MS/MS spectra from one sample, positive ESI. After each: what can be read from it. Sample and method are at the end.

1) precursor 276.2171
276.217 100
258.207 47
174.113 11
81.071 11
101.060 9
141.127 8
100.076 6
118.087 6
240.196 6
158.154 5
Ion C14H30NO4+, likely [M+H]+ of C14H29NO4; structure open. (p = 0.92). Retention time: 25 s.
Peak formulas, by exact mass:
  276.217 precursor
  258.207 C14H28NO3+ (H2O lost)
  240.196 C14H26NO2+ (2 H2O lost)
  174.113 C8H16NO3+ (C6H14O lost)
  158.154 C9H20NO+ (C5H10O3 lost)
  141.127 C9H17O+ (C5H13NO3 lost)
  118.087 C5H12NO2+ (C9H18O2 lost)
  101.060 C5H9O2+ (C9H21NO2 lost)
  100.076 C5H10NO+ (C9H20O3 lost)
  81.071 C6H9+ (C8H21NO4 lost)

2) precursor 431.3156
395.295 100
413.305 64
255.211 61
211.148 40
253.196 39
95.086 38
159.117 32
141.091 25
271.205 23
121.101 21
Composition C27H43O4+; not identified further. Likely class: Steroids and steroid derivatives. (p = 0.99). Retention time: 270 s.
Peak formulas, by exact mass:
  413.305 C27H41O3+ (H2O lost)
  395.295 C27H39O2+ (2 H2O lost)
  255.211 C19H27+ (C8H16O4 lost)
  253.196 C19H25+ (C8H18O4 lost)
  211.148 C16H19+
  159.117 C12H15+
  141.091 C8H13O2+
  95.086 C7H11+

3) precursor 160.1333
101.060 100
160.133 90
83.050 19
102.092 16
Composition C8H18NO2+; not identified further. (p = 1.00). Retention time: 19 s.
Peak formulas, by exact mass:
  160.133 precursor
  102.092 C5H12NO+ (C3H6O lost)
  101.060 C5H9O2+ (C3H9N lost)
  83.050 C5H7O+ (C3H11NO lost)

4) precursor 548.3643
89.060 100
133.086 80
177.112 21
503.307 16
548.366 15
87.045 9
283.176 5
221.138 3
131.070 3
Ion C24H54NO12+, likely [M+NH4]+ of C24H50O12; structure open. Likely class: Organooxygen compounds. (p = 0.94). Retention time: 207 s.
Ranked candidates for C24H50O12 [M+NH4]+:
  13% CCOCCOCCOCCOCCOCCOCCOCCOCCOCCOCCOCCO (in silico)
  87% something else
Peak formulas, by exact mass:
  548.366 precursor
  503.307 C22H47O12+ (C2H7N lost)
  283.176 C12H27O7+
  177.112 C8H17O4+
  133.086 C6H13O3+
  89.060 C4H9O2+
  87.045 C4H7O2+

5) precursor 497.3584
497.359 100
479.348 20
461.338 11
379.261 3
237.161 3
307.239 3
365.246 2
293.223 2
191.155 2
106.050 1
Best ion formula, uncertain: C27H49N2O6+. (p = 0.77). Retention time: 263 s.
Peak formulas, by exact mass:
  497.359 precursor
  479.348 C27H47N2O5+ (H2O lost)
  461.338 C27H45N2O4+ (2 H2O lost)
  379.261 C21H35N2O4+ (C6H14O2 lost)
  365.246 C20H33N2O4+ (C7H16O2 lost)
  307.239 C18H31N2O2+ (C9H18O4 lost)
  293.223 C17H29N2O2+
  237.161 C13H21N2O2+
  191.155 C12H19N2+
  106.050 C3H8NO3+

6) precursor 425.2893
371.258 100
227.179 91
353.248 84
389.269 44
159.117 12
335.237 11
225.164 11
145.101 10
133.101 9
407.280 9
Composition C24H41O6+; not identified further. Likely class: Steroids and steroid derivatives. (p = 1.00). Retention time: 272 s.
Peak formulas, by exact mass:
  407.280 C24H39O5+ (H2O lost)
  389.269 C24H37O4+ (2 H2O lost)
  371.258 C24H35O3+ (3 H2O lost)
  353.248 C24H33O2+ (H8O4 lost)
  335.237 C24H31O+ (H10O5 lost)
  227.179 C17H23+ (C7H18O6 lost)
  225.164 C17H21+
  159.117 C12H15+
  145.101 C11H13+
  133.101 C10H13+

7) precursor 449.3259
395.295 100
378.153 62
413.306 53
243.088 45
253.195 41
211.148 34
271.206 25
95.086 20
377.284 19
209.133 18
Composition C27H45O5+; not identified further. Likely class: Steroids and steroid derivatives. (p = 0.98). Retention time: 272 s.
Ranked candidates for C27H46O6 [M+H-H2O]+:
  12% CC(CCCC(C)C1C(O)CC2C3C(O)CC4CC(O)CCC4(C)C3CC(O)C21C)C(=O)O
  88% something else
Peak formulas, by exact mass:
  413.306 C27H41O3+ (2 H2O lost)
  395.295 C27H39O2+ (3 H2O lost)
  377.284 C27H37O+ (H8O4 lost)
  271.206 C19H27O+ (C8H18O4 lost)
  211.148 C16H19+
  209.133 C16H17+
  95.086 C7H11+

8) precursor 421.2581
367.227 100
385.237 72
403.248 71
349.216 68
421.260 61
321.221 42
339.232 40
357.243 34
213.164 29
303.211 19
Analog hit: 3a-7,12-diketo-cholanic-acid | CC(CCC(=O)O)C1CCC2C3C(=O)CC4CC(O)CCC4(C)C3CC(=O)C12C | [M+H]+ | delta +15.9949 | +O. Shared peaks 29, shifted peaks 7. That gives C24H36O6 ([M+H]+). Likely change: an extra oxygen (hydroxylated or oxidized form). The link is tentative. Retention time: 254 s.
Peak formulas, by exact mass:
  421.260 precursor
  403.248 C24H35O5+ (H2O lost)
  385.237 C24H33O4+ (2 H2O lost)
  367.227 C24H31O3+ (3 H2O lost)
  357.243 C23H33O3+ (CH2O2 + H2O lost)
  349.216 C24H29O2+ (H8O4 lost)
  339.232 C23H31O2+ (CH6O4 lost)
  321.221 C23H29O+ (CH8O5 lost)

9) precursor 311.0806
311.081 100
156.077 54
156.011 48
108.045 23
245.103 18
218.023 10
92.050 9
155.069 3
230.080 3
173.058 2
Level 2: Sulfadimethoxine | C12H14N4O4S | [M+H]+ | COc1cc(NS(=O)(=O)c2ccc(N)cc2)nc(OC)n1. Compound class: Benzenoids > Benzene and substituted derivatives. Retention time: 222 s.
Peak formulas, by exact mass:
  311.081 precursor
  245.103 C12H13N4O2+ (H2O2S lost)
  218.023 C6H8N3O4S+ (piece *S(=O)(=O)Nc1cc(OC)nc(OC)n1)
  156.077 C6H10N3O2+ (piece *Nc1cc(OC)nc(OC)n1)
  156.011 C6H6NO2S+ (piece *S(=O)(=O)c1ccc(N)cc1)
  108.045 C6H6NO+
  92.050 C6H6N+ (piece *c1ccc(N)cc1)

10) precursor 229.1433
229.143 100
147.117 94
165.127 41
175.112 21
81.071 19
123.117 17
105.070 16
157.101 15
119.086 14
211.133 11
Tentative: FA 12:2;O2 (C12H20O4, [M+H]+). (fatty acid). Retention time: 219 s.
Peak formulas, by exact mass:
  229.143 precursor
  175.112 C12H15O+ (3 H2O lost)
  165.127 C11H17O+ (CH2O2 + H2O lost)
  157.101 C12H13+ (H8O4 lost)
  147.117 C11H15+ (CH6O4 lost)
  123.117 C9H15+ (C3H6O4 lost)
  119.086 C9H11+ (C3H10O4 lost)
  105.070 C8H9+ (C4H12O4 lost)
  81.071 C6H9+ (C6H12O4 lost)

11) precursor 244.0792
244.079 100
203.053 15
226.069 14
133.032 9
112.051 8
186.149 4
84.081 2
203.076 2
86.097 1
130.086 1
Ion C8H15NNaO6+, likely [M+Na]+ of C8H15NO6; structure open. Likely class: Organooxygen compounds. (p = 0.96). Retention time: 20 s.
Ranked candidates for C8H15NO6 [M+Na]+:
  23% N-Acetyl-D-Mannosamine, CC(=O)NC(C=O)C(O)C(O)C(O)CO
  5% N-acetylglucosamine, CC(=O)NC1C(O)OC(CO)C(O)C1O
  72% something else
Peak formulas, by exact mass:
  244.079 precursor
  226.069 C8H13NNaO5+ (H2O lost)
  203.053 C6H12NaO6+ (C2H3N lost)
  130.086 C6H12NO2+ (C2H3NaO4 lost)
  86.097 C5H12N+ (C3H3NaO6 lost)
  84.081 C5H10N+ (C3H5NaO6 lost)

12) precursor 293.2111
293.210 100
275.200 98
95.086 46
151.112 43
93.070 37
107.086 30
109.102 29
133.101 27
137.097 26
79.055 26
No annotation. Retention time: 250 s.

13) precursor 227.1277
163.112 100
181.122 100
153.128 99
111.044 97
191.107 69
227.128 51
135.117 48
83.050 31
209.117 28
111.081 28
Ion C12H19O4+, likely [M+H]+ of C12H18O4; structure open. (p = 0.85). Retention time: 233 s.
Peak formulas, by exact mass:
  227.128 precursor
  209.117 C12H17O3+ (H2O lost)
  191.107 C12H15O2+ (2 H2O lost)
  181.122 C11H17O2+ (CH2O2 lost)
  163.112 C11H15O+ (CH2O2 + H2O lost)
  153.128 C10H17O+ (C2H2O3 lost)
  135.117 C10H15+ (C2H4O4 lost)
  111.081 C7H11O+ (C5H8O3 lost)
  111.044 C6H7O2+ (C6H12O2 lost)
  83.050 C5H7O+ (C7H12O3 lost)

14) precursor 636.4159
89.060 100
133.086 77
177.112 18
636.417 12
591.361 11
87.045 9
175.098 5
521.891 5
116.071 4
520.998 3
Ion C28H62NO14+, likely [M+NH4]+ of C28H58O14; structure open. Likely class: Organooxygen compounds. (p = 0.93). Retention time: 217 s.
Ranked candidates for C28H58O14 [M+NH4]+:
  19% CCOCCOCCOCCOCCOCCOCCOCCOCCOCCOCCOCCOCCOCCO
  13% OCCOCCOCCOCCOCCOCCOCCCCOCCOCCOCCOCCOCCOCCO (in silico)
  68% something else
Peak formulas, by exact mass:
  636.417 precursor
  591.361 C26H55O14+ (C2H7N lost)
  177.112 C8H17O4+
  175.098 C8H15O4+
  133.086 C6H13O3+
  89.060 C4H9O2+
  87.045 C4H7O2+

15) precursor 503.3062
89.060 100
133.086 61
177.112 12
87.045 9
Best structure, with high confidence: undecaethylene glycol, OCCOCCOCCOCCOCCOCCOCCOCCOCCOCCOCCO (C22H46O12, [M+H]+). Likely class: Organooxygen compounds. (p = 0.94). Retention time: 208 s.
Ranked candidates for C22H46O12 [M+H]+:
  94% undecaethylene glycol, OCCOCCOCCOCCOCCOCCOCCOCCOCCOCCOCCO
  6% something else
Peak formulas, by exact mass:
  177.112 C8H17O4+ (piece *CCOCCOCCOCCO)
  133.086 C6H13O3+ (piece *CCOCCOCCO)
  89.060 C4H9O2+ (piece *CCOCCO)
  87.045 C4H7O2+

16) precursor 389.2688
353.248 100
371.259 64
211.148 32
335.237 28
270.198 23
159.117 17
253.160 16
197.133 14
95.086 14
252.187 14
Composition C24H37O4+; not identified further. Likely class: Steroids and steroid derivatives. (p = 1.00). Retention time: 240 s.
Peak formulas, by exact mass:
  371.259 C24H35O3+ (H2O lost)
  353.248 C24H33O2+ (2 H2O lost)
  335.237 C24H31O+ (3 H2O lost)
  270.198 C19H26O+•
  252.187 C19H24+•
  211.148 C16H19+ (C8H18O4 lost)
  197.133 C15H17+ (C9H20O4 lost)
  159.117 C12H15+
  95.086 C7H11+

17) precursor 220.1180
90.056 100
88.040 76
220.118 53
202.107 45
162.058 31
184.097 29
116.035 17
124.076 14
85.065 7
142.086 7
[M+H]+ of C9H17NO5. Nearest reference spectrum pantothenic acid, CC(C)(CO)C(O)C(=O)NCCC(=O)O; the fit is partial, so an isomer is as likely. Belongs to Organic oxygen compounds > Organooxygen compounds. Retention time: 23 s.
Peak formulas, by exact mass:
  220.118 precursor
  202.107 C9H16NO4+ (H2O lost)
  184.097 C9H14NO3+ (2 H2O lost)
  142.086 C7H12NO2+ (C2H6O3 lost)
  124.076 C7H10NO+ (C2H8O4 lost)
  116.035 C4H6NO3+ (C5H12O2 lost)
  90.056 C3H8NO2+ (C6H10O3 lost)
  85.065 C5H9O+ (C4H9NO4 lost)

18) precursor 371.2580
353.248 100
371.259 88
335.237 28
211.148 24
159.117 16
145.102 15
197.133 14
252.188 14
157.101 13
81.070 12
Composition C24H35O3+; not identified further. Likely class: Steroids and steroid derivatives. (p = 1.00). Retention time: 265 s.
Peak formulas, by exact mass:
  371.259 precursor
  353.248 C24H33O2+ (H2O lost)
  335.237 C24H31O+ (2 H2O lost)
  252.188 C19H24+•
  211.148 C16H19+ (C8H16O3 lost)
  197.133 C15H17+ (C9H18O3 lost)
  159.117 C12H15+
  157.101 C12H13+
  145.102 C11H13+
  81.070 C6H9+

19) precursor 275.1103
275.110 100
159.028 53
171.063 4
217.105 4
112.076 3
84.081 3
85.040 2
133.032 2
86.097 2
No annotation. Retention time: 21 s.

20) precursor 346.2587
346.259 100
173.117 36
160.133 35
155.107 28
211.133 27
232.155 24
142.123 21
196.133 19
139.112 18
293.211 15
Ion C18H36NO5+, likely [M+H]+ of C18H35NO5; structure open. (p = 0.89). Retention time: 234 s.
Peak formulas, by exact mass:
  346.259 precursor
  293.211 C18H29O3+ (2 H2O + NH3 lost)
  232.155 C11H22NO4+ (C7H14O lost)
  173.117 C9H17O3+ (C9H19NO2 lost)
  160.133 C8H18NO2+ (C10H18O3 lost)
  155.107 C9H15O2+ (C9H21NO3 lost)
  142.123 C8H16NO+
  139.112 C9H15O+

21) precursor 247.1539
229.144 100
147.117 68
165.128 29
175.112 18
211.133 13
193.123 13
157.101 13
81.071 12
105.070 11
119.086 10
Ion C12H23O5+, likely [M+H]+ of C12H22O5; structure open. (p = 1.00). Retention time: 224 s.
Ranked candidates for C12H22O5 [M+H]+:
  43% 3-hydroxydodecanedioic acid, O=C(O)CCCCCCCCC(O)CC(=O)O
  8% 6-hydroxydodecanedioic acid, O=C(O)CCCCCC(O)CCCCC(=O)O
  5% 5-hydroxydodecanedioic acid, O=C(O)CCCCCCC(O)CCCC(=O)O
  44% something else
Peak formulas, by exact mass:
  229.144 C12H21O4+ (H2O lost)
  211.133 C12H19O3+ (2 H2O lost)
  193.123 C12H17O2+ (3 H2O lost)
  175.112 C12H15O+ (H8O4 lost)
  165.128 C11H17O+ (CH6O4 lost)
  157.101 C12H13+ (H10O5 lost)
  147.117 C11H15+ (CH8O5 lost)
  119.086 C9H11+ (C3H12O5 lost)
  105.070 C8H9+ (C4H14O5 lost)
  81.071 C6H9+ (C6H14O5 lost)

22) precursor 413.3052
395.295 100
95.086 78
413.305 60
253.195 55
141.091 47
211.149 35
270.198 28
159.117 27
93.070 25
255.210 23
Composition C27H41O3+; not identified further. Likely class: Steroids and steroid derivatives. (p = 1.00). Retention time: 270 s.
Peak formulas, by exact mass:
  413.305 precursor
  395.295 C27H39O2+ (H2O lost)
  270.198 C19H26O+•
  255.210 C19H27+ (C8H14O3 lost)
  253.195 C19H25+ (C8H16O3 lost)
  211.149 C16H19+
  159.117 C12H15+
  141.091 C8H13O2+
  95.086 C7H11+
  93.070 C7H9+

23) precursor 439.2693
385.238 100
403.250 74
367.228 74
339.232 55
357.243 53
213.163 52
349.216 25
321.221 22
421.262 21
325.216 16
Ion C24H39O7+, likely [M+H]+ of C24H38O7; structure open. Likely class: Steroids and steroid derivatives. (p = 0.87). Retention time: 255 s.
Peak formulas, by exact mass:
  403.250 C24H35O5+ (2 H2O lost)
  385.238 C24H33O4+ (3 H2O lost)
  367.228 C24H31O3+ (H8O4 lost)
  357.243 C23H33O3+ (CH6O4 lost)
  349.216 C24H29O2+ (H10O5 lost)
  339.232 C23H31O2+ (CH8O5 lost)
  325.216 C22H29O2+ (C2H10O5 lost)
  213.163 C16H21+

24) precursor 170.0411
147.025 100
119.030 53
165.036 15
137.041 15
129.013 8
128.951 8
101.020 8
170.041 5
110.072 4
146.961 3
Unassigned. Retention time: 21 s.

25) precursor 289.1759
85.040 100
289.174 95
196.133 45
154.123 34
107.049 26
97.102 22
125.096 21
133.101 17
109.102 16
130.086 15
Unknown. Retention time: 25 s.

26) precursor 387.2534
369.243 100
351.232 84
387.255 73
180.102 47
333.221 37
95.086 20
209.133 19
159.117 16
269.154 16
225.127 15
Composition C24H35O4+; not identified further. Likely class: Steroids and steroid derivatives. (p = 1.00). Retention time: 254 s.
Ranked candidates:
  8% CC(CCC(=O)O)C1CCC2C3C(O)CC4CC(O)CCC4(C)C3C(=O)C(O)C12C as [M+H-2H2O]+
  5% CC(CCC(=O)O)C1CCC2C3C(=O)C(O)C4CC(O)CCC4(C)C3CC(O)C12C as [M+H-2H2O]+
  3% 3a-7,12-diketo-cholanic-acid, CC(CCC(=O)O)C1CCC2C3C(=O)CC4CC(O)CCC4(C)C3CC(=O)C12C as [M+H-H2O]+
  84% something else
Peak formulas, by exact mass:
  387.255 precursor
  369.243 C24H33O3+ (H2O lost)
  351.232 C24H31O2+ (2 H2O lost)
  333.221 C24H29O+ (3 H2O lost)
  269.154 C18H21O2+ (C6H14O2 lost)
  225.127 C16H17O+ (C8H18O3 lost)
  209.133 C16H17+ (C8H18O4 lost)
  159.117 C12H15+
  95.086 C7H11+

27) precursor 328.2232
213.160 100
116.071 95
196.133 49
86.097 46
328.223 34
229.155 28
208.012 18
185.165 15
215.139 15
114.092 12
Ion C16H30N3O4+, likely [M+H]+ of C16H29N3O4; structure open. Likely class: Carboxylic acids and derivatives. (p = 0.95). Retention time: 20 s.
Ranked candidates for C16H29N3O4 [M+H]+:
  15% Val-Leu-Pro, CC(C)CC(NC(=O)C(N)C(C)C)C(=O)N1CCCC1C(=O)O
  10% Val-Ile-Pro, CCC(C)C(NC(=O)C(N)C(C)C)C(=O)N1CCCC1C(=O)O
  5% Ile-Val-Pro, CCC(C)C(N)C(=O)NC(C(=O)N1CCCC1C(=O)O)C(C)C
  5% Leu-Val-Pro, CC(C)CC(N)C(=O)NC(C(=O)N1CCCC1C(=O)O)C(C)C
  65% something else
Peak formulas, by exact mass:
  328.223 precursor
  229.155 C11H21N2O3+ (C5H9NO lost)
  215.139 C10H19N2O3+ (C6H11NO lost)
  213.160 C11H21N2O2+ (C5H9NO2 lost)
  196.133 C11H18NO2+ (C5H12N2O2 lost)
  185.165 C10H21N2O+ (C6H9NO3 lost)
  116.071 C5H10NO2+
  114.092 C6H12NO+
  86.097 C5H12N+

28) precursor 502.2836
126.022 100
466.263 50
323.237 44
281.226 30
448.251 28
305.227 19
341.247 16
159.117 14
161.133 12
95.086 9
Ion C25H44NO7S+, likely [M+H]+ of C25H43NO7S; structure open. Likely class: Steroids and steroid derivatives. (p = 0.98). Retention time: 251 s.
Ranked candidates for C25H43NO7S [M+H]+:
  12% CC(CC(=O)NCCS(=O)(=O)O)C1CCC2C3C(O)C(O)C4CC(O)CCC4(C)C3CCC12C (in silico)
  6% CC(CC(=O)NCCS(=O)(=O)O)C1CCC2C3C(O)CC4CC(O)CCC4(C)C3CC(O)C12C
  82% something else
Peak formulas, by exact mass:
  466.263 C25H40NO5S+ (2 H2O lost)
  448.251 C25H38NO4S+ (3 H2O lost)
  323.237 C23H31O+ (C2H13NO6S lost)
  305.227 C23H29+ (C2H15NO7S lost)
  161.133 C12H17+
  159.117 C12H15+
  126.022 C2H8NO3S+
  95.086 C7H11+

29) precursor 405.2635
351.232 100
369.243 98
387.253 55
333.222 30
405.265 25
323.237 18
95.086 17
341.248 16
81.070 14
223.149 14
Composition C24H37O5+; not identified further. Likely class: Steroids and steroid derivatives. (p = 1.00). Retention time: 264 s.
Peak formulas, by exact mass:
  405.265 precursor
  387.253 C24H35O4+ (H2O lost)
  369.243 C24H33O3+ (2 H2O lost)
  351.232 C24H31O2+ (3 H2O lost)
  341.248 C23H33O2+ (CH2O2 + H2O lost)
  333.222 C24H29O+ (H8O4 lost)
  323.237 C23H31O+ (CH6O4 lost)
  95.086 C7H11+
  81.070 C6H9+

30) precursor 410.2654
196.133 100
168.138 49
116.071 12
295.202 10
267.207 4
Ion C21H36N3O5+, likely [M+H]+ of C21H35N3O5; structure open. Likely class: Carboxylic acids and derivatives. (p = 0.99). Retention time: 262 s.
Peak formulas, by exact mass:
  295.202 C16H27N2O3+ (C5H9NO2 lost)
  196.133 C11H18NO2+
  168.138 C10H18NO+
  116.071 C5H10NO2+

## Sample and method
Organism: Mus musculus
Acquired on: Q Exactive
Treatment: iron-supplemented diet (0.6% Fe)
Diet phase: returned to normal diet
Extract: methanol-water (4:1)
Time: day 75
Health: healthy
Method: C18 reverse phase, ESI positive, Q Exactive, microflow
Material: feces
Dataset: 09182020 Mouse diet study microflow
Accession: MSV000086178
